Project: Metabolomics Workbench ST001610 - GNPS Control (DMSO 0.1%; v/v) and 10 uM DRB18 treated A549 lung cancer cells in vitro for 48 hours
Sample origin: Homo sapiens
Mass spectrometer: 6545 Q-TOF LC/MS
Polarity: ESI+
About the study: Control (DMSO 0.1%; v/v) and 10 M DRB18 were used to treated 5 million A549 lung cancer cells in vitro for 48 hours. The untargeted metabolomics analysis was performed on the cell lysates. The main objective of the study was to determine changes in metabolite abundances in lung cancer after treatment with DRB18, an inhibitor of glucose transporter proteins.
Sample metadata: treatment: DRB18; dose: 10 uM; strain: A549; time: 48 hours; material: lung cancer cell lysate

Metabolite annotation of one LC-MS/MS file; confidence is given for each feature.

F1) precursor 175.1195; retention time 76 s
60.055 413, 70.065 999 (C4H8N+), 71.069 78, 112.087 61 (C5H10N3+ (CH5NO2 lost)), 113.067 30, 116.069 206, 117.073 34, 130.098 120 (C5H12N3O+ (CH3NO lost)), 158.089 35, 175.120 91 (C6H15N4O2+ (precursor))
Assignment: C6H14N4O2, seen as [M+H]+. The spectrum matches Arginine, N=C(N)NCCCC(N)C(=O)O (MSI level 2). No standard was run, so an isomer is possible. Compound class: Organic acids and derivatives > Carboxylic acids and derivatives.

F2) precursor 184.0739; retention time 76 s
60.080 249 (C3H10N+ protonated trimethylamine), 71.072 59, 86.097 999 (C5H12N+ (H3PO4 lost)), 87.099 34, 98.985 105 (H4O4P+ (C5H11N lost)), 124.935 28, 125.000 611 (C2H6O4P+ (C3H9N lost)), 166.059 55, 184.073 588 (C5H15NO4P+ (precursor))
Assignment: Putatively Phosphocholine (C5H15NO4P, [M]+): C[N+](C)(C)CCOP(=O)(O)O. Class: Organic nitrogen compounds > Organonitrogen compounds.

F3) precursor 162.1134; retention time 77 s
57.033 20 (C3H5O+), 60.081 784 (C3H10N+), 61.084 20, 74.022 18, 85.028 205 (C4H5O2+ (C3H11NO lost)), 86.031 25, 102.091 143, 103.039 663 (C4H7O3+ (C3H9N lost)), 104.043 54, 162.113 999 (C7H16NO3+ (precursor))
Assignment: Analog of 5-Aminovaleric acid betaine (C[N+](C)(C)CCCCC(=O)[O-]); mass difference +1.9793, +O -CH2. Ion C7H16NO3+, neutral C7H15NO3.

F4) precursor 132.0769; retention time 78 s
68.049 153, 70.029 39, 70.068 29, 74.023 143, 86.059 224, 87.053 69, 90.055 999 (C3H8NO2+ (CH2N2 lost)), 91.056 69, 115.049 42, 132.077 345 (C4H10N3O2+ (precursor))
Assignment: [M+H]+ of C4H9N3O2. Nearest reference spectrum Creatine, CN(CC(=O)O)C(=N)N; the fit is partial, so an isomer is as likely. Belongs to Carboxylic acids and derivatives.

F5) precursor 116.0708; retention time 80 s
58.064 86 (C3H8N+ (C2H2O2 lost)), 59.073 184, 70.065 999 (C4H8N+ pyrrolinium (proline/pyrrolidine immonium)), 71.068 42, 116.069 80 (C5H10NO2+ (precursor))
Assignment: C5H9NO2, seen as [M+H]+; assigned to Proline, O=C(O)C1CCCN1. Class: Carboxylic acids and derivatives.
Structure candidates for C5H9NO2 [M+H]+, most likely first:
  Proline, O=C(O)C1CCCN1: 0.92
  something else: 0.08

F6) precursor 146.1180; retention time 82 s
60.080 150 (C3H10N+ (C4H6O2 lost)), 61.084 37, 69.036 34, 84.044 999 (C4H6NO+ (C3H10O lost)), 85.047 39, 87.044 409 (C4H7O2+ (C3H9N lost)), 101.018 42, 102.054 123, 130.048 71, 146.117 177 (C7H16NO2+ (precursor))
Assignment: The ion is C7H16NO2+.
Structure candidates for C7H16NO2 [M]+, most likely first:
  Acetylcholine, CC(=O)OCC[N+](C)(C)C: 0.06
  Deoxycarnitine, C[N+](C)(C)CCCC(=O)O: 0.04
  2-formyloxypropyl(trimethyl)azanium, CC(C[N+](C)(C)C)OC=O: 0.03
  something else: 0.87

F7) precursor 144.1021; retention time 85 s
58.065 38 (C3H8N+ (C4H6O2 lost)), 60.080 305 (C3H10N+ (C4H4O2 lost)), 61.026 21, 84.044 101 (C4H6NO+ (C3H8O lost)), 84.080 53 (C5H10N+ (C2H4O2 lost)), 87.043 443 (C4H7O2+ (C3H7N lost)), 101.014 52, 102.052 37, 130.051 21, 144.102 999 (C7H14NO2+ (precursor))
Assignment: The ion is C7H14NO2+.
Structure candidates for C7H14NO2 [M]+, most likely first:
  2-(1-methylaziridin-1-ium-1-yl)ethyl acetate, CC(=O)OCC[N+]1(C)CC1: 0.10
  2-acetyloxyethenyl(trimethyl)azanium, CC(=O)OC=C[N+](C)(C)C: 0.04
  something else: 0.86

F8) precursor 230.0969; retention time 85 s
60.080 463 (C3H10N+ protonated trimethylamine), 68.051 28, 69.059 41, 84.064 30, 127.032 999 (C5H7N2S+), 128.034 134, 129.029 77, 186.107 348 (C8H16N3S+ (CO2 lost)), 187.108 30, 230.096 55 (C9H16N3O2S+ (precursor))
Assignment: Ergothioneine, C9H16N3O2S, [M]+, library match (level 2). SMILES C[N+](C)(C)C(Cc1c[nH]c(=S)[nH]1)C(=O)O. Class: Organic acids and derivatives / Carboxylic acids and derivatives.

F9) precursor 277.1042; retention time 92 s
84.045 999 (C4H6NO+), 102.055 430 (C4H8NO2+ from *CCC(N)C(=O)O), 103.055 48, 130.050 913 (C5H8NO3+ from *C(=O)CCC(N)C(=O)O), 148.061 656 (C5H10NO4+ from *NC(CCC(=O)O)C(=O)O), 168.066 83 (C8H10NO3+), 214.071 49 (C9H12NO5+ (CH5NO2 lost)), 214.085 49, 260.078 85, 260.114 51
Assignment: .gamma.-Glutamyl-L-glutamic Acid, C10H16N2O7, [M+H]+, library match (level 2). SMILES NC(CCC(=O)NC(CCC(=O)O)C(=O)O)C(=O)O A positional isomer or stereoisomer could give the same spectrum. Belongs to Organic acids and derivatives / Carboxylic acids and derivatives.

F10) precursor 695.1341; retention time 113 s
136.062 755 (C5H6N5+), 137.064 51, 348.071 999, 349.074 133
Assignment: The ion is C20H29N10O14P2+. Class: Purine nucleotides.

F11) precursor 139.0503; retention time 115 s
66.033 48 (C4H4N+ (C2H3NO2 lost)), 68.049 50, 93.045 314 (C5H5N2+ (CH2O2 lost)), 94.049 35, 95.059 195, 96.062 34, 97.041 28, 121.040 999 (C6H5N2O+ (H2O lost)), 122.045 106, 139.049 482 (C6H7N2O2+ (precursor))
Assignment: Neutral formula C6H6N2O2 ([M+H]+); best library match Urocanic acid, SMILES O=C(O)C=Cc1cnc[nH]1. (Organoheterocyclic compounds / Azoles)

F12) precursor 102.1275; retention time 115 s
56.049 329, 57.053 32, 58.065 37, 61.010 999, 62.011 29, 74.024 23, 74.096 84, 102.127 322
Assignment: Unknown.

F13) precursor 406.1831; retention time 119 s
60.045 115 (C2H6NO+), 116.071 395 (C5H10NO2+), 126.055 632 (C6H8NO2+), 138.053 205, 144.067 218, 168.062 170, 185.094 103 (C11H11N3+•), 186.076 397 (C8H12NO4+), 203.103 999 (C8H15N2O4+), 204.088 377
Assignment: Ion C16H28N3O9+, likely [M+H]+ of C16H27N3O9; structure open.
Structure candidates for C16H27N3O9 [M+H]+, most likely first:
  CC(=O)NC1C(OCC(N)C(=O)N2CCCC2C(=O)O)OC(CO)C(O)C1O (in silico): 0.21
  something else: 0.79

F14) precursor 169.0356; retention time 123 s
70.039 72, 84.080 42, 98.034 94 (C3H4N3O+ (C2HNO2 lost)), 99.019 53 (C3H3N2O2+ (C2H2N2O lost)), 122.976 67, 126.029 394, 141.041 587 (C4H5N4O2+ (CO lost)), 142.044 89, 152.009 327, 169.036 999 (C5H5N4O3+ (precursor))
Assignment: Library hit: Uric acid; C5H4N4O3; [M+H]+; O=c1[nH]c(=O)c2[nH]c(=O)[nH]c2[nH]1. (Organoheterocyclic compounds / Imidazopyrimidines)

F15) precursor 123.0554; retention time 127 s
53.038 26 (C4H5+ (C2H2N2O lost)), 78.033 98 (C5H4N+ (CH3NO lost)), 79.036 20, 80.049 393 (C5H6N+ (HNCO lost)), 81.052 41, 96.044 35 (C5H6NO+ (HCN lost)), 96.993 11, 98.060 16, 106.029 42 (C6H4NO+ (NH3 lost)), 123.055 999 (C6H7N2O+ (precursor))
Assignment: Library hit: Nicotinamide; C6H6N2O; [M+H]+; NC(=O)c1cccnc1. Regioisomers cannot be ruled out by MS2. (Organoheterocyclic compounds / Pyridines and derivatives)

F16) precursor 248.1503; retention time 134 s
60.080 79 (C3H10N+), 85.029 999 (C4H5O2+), 87.034 28, 87.042 31, 103.039 137 (C4H7O3+), 104.041 51, 114.064 32, 144.103 44 (C7H14NO2+), 189.074 129, 248.148 157 (C11H22NO5+ (precursor))
Assignment: Lipid CAR 4:0;O (C11H21NO5, [M+H]+), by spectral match. The places of the oxygens and of any double bond are not determined. Compound class: acylcarnitine.

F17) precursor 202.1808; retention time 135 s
57.069 59, 60.080 132, 62.060 337 (C2H8NO+), 85.028 663, 85.065 92 (C5H9O+), 102.091 999 (C5H12NO+), 144.098 41, 145.051 50, 146.116 75, 202.181 685 (C11H24NO2+ (precursor))
Assignment: Tentative: 4-Hydroxy-1-(2-hydroxyethyl)-2,2,6,6-tetramethylpiperidine (C11H23NO2, [M+H]+), C(O)CN1C(C)(C)CC(O)CC1(C)C, or a close isomer.

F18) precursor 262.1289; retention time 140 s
60.080 429 (C3H10N+), 70.065 99 (C4H8N+), 85.028 999 (C4H5O2+), 86.031 208, 101.024 125 (C4H5O3+), 103.040 155 (C4H7O3+), 144.024 68, 185.043 107, 185.097 61, 262.129 443 (C11H20NO6+ (precursor))
Assignment: CAR 4:1;O2, C11H19NO6, [M+H]+; acylcarnitine by its class-specific fragments.

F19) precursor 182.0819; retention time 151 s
60.080 60, 86.096 92, 91.054 179 (C7H7+ (C2H5NO3 lost)), 119.049 492 (C8H7O+ (CH5NO2 lost)), 120.053 82, 123.044 516 (C7H7O2+ (C2H5NO lost)), 136.076 999 (C8H10NO+ (CH2O2 lost)), 137.080 122, 147.044 181 (C9H7O2+ (H2O + NH3 lost)), 165.053 149
Assignment: The ion is C9H12NO3+. Class: Carboxylic acids and derivatives.

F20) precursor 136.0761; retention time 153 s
91.054 999 (C7H7+ (CH3NO lost)), 92.056 88, 107.048 46 (C7H7O+ (CH3N lost)), 109.066 40, 118.066 47, 119.049 219 (C8H7O+ (NH3 lost)), 136.076 187 (C8H10NO+ (precursor))
Assignment: The ion is C8H10NO+. Possibly formed in the source.

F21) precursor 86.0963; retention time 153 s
53.039 20, 56.049 137 (C3H6N+ (C2H6 lost)), 57.057 999, 58.064 211 (C3H8N+ (C2H4 lost)), 60.986 46, 67.054 78, 69.069 966 (C5H9+ (NH3 lost)), 70.072 42, 71.072 30, 86.096 693 (C5H12N+ (precursor))
Assignment: Ion C5H12N+, likely [M+H]+ of C5H11N; structure open.
Structure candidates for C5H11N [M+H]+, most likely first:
  pentan-2-imine, CCCC(C)=N: 0.06
  2-methylbutan-1-imine, CCC(C)C=N: 0.06
  something else: 0.88

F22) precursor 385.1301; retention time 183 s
88.020 123, 97.027 27, 134.027 999 (C4H8NO2S+ from *SCCC(N)C(=O)O), 135.029 45, 136.024 47, 136.061 889, 137.060 118, 211.091 26, 232.064 34 (C9H14NO4S+), 325.042 22
Assignment: [M+H]+ of S-adenosylhomocysteine (C14H20N6O5S); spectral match. Nc1ncnc2c1ncn2C1OC(CSCCC(N)C(=O)O)C(O)C1O. Compound class: 5-deoxyribonucleosides.

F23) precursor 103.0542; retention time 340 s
51.021 22, 60.986 49, 75.973 117, 77.038 408 (C6H5+ (C2H2 lost)), 78.042 44, 83.013 11, 103.054 999 (C8H7+ (precursor))
Assignment: The ion is C8H7+.

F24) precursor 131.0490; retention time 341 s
71.927 86, 77.038 103 (C6H5+ (C3H2O lost)), 84.080 30, 86.061 37, 89.942 87, 90.054 86, 103.054 999 (C8H7+ (CO lost)), 104.059 155, 105.060 60
Assignment: The ion is C9H7O+.

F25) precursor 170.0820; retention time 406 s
56.050 58 (C3H6N+), 70.066 196 (C4H8N+), 85.028 999 (C4H5O2+ (C4H7NO lost)), 86.029 61, 96.082 167 (C6H10N+ (C2H2O3 lost)), 106.064 69 (C7H8N+ (CH2O2 + H2O lost)), 124.075 517, 125.084 121, 142.086 115 (C7H12NO2+ (CO lost)), 170.081 255 (C8H12NO3+ (precursor))
Assignment: The ion is C8H12NO3+.

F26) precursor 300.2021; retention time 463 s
89.059 999 (C4H9O2+ from *CCOCCO), 90.062 109, 107.069 31, 133.086 420 (C6H13O3+ from *CCOCCOCCO), 134.086 54, 177.115 53, 197.115 29, 239.149 43 (C10H23O6+ from *OCCOCCOCCOCCOCCO), 283.175 52 (C12H27O7+ (NH3 lost)), 284.074 27
Assignment: C12H26O7, seen as [M+NH4]+; assigned to Hexaethylene glycol, OCCOCCOCCOCCOCCOCCO. Class: Organooxygen compounds.
Structure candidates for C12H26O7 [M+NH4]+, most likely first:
  Hexaethylene glycol, OCCOCCOCCOCCOCCOCCO: 0.91
  something else: 0.09

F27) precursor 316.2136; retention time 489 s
62.060 78 (C2H8NO+), 102.091 999 (C5H12NO+), 103.094 53, 115.039 34, 123.117 194 (C9H15+), 124.120 37, 128.105 33, 133.049 27, 316.213 192 (C16H30NO5+ (precursor))
Assignment: Ion C16H30NO5+, likely [M+H]+ of C16H29NO5; structure open. Class: Fatty Acyls.
Structure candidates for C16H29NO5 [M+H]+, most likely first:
  COC(=O)CCC(=O)OCCN1C(C)(C)CC(O)CC1(C)C: 0.11
  CC1(C)CC(OC(=O)CCCC(=O)O)CC(C)(C)N1CCO (in silico): 0.03
  COC(=O)CCC(=O)OC1CC(C)(C)N(CCO)C(C)(C)C1 (in silico): 0.03
  something else: 0.83

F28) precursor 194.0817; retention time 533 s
56.961 46, 76.039 391 (C2H6NO2+), 91.054 999 (C7H7+ benzyl/tropylium), 92.056 156, 122.876 27, 152.915 27
Assignment: C10H11NO3, seen as [M+H]+; assigned to Phenylacetylglycine, O=C(O)CNC(=O)Cc1ccccc1. Class: Carboxylic acids and derivatives.
Structure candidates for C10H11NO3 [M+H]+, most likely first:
  Phenylacetylglycine, O=C(O)CNC(=O)Cc1ccccc1: 0.91
  something else: 0.09

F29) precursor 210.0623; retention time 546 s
57.069 24, 74.006 101 (C2H4NS+), 74.023 24, 75.005 34, 87.026 999 (C4H7S+), 88.029 80, 89.023 47, 120.011 364 (C3H6NO2S+ (C4H10S lost)), 121.012 49, 122.010 45 (C3H8NS2+ (C4H8O2 lost))
Assignment: Ion C7H16NO2S2+, likely [M+H]+ of C7H15NO2S2; structure open. Class: Carboxylic acids and derivatives.
Structure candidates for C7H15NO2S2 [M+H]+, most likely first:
  2-amino-3-(butyldisulfanyl)propanoic acid, CCCCSSCC(N)C(=O)O: 0.38
  2-amino-3-(3-methylsulfanylpropylsulfanyl)propanoic acid, CSCCCSCC(N)C(=O)O: 0.12
  CC(C)CSSCC(N)C(=O)O (in silico): 0.06
  something else: 0.44

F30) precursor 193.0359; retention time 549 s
53.039 59 (C4H5+), 58.063 56, 58.994 220, 78.966 164, 80.960 93, 85.011 154 (C4H5S+), 87.026 999 (C4H7S+), 89.021 61, 135.038 50, 139.053 58
Assignment: The ion is C7H13O2S2+. This ion alone may not settle the call.
